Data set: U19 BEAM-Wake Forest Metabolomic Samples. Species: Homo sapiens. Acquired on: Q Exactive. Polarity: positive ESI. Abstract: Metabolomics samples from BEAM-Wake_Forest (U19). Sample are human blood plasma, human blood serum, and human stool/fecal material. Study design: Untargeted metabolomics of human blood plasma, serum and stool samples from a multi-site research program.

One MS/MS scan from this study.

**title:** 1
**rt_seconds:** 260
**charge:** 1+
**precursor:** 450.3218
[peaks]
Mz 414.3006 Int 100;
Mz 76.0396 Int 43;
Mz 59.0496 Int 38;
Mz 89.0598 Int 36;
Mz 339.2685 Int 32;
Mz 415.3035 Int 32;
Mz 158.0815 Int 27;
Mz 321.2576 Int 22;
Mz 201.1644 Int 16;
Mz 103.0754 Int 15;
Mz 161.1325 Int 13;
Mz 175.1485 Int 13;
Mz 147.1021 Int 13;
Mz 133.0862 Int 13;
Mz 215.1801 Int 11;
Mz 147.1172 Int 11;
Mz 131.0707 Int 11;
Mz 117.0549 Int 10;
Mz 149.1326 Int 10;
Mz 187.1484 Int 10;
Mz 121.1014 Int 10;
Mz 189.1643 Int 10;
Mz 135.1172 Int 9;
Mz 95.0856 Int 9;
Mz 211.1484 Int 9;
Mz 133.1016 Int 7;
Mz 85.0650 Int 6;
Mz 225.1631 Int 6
Formula C26H43NO5, ion [M+H]+. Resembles Glycoursodeoxycholic acid (CC(CCC(=O)NCC(=O)O)C1CCC2C3C(O)CC4CC(O)CCC4(C)C3CCC12C) but not peak for peak; possibly an isomer. Alternative with the same formula: glycodeoxycholic acid (CC(CCC(=O)NCC(=O)O)C1CCC2C3CCC4CC(O)CCC4(C)C3CC(O)C12C).
Annotated peaks: m/z 414.3006 C26H40NO3+ (2 H2O lost); m/z 339.2685 C24H35O+ (C2H9NO4 lost); m/z 321.2576 C24H33+ (C2H11NO5 lost); m/z 215.1801 C16H23+; m/z 211.1484 C16H19+; m/z 201.1644 C15H21+; m/z 189.1643 C14H21+; m/z 187.1484 C14H19+; m/z 175.1485 C13H19+; m/z 161.1325 C12H17+; m/z 158.0815 C7H12NO3+; m/z 149.1326 C11H17+; m/z 147.1172 C11H15+; m/z 135.1172 C10H15+; m/z 133.1016 C10H13+; m/z 121.1014 C9H13+; m/z 95.0856 C7H11+; m/z 85.0650 C5H9O+; m/z 76.0396 C2H6NO2+
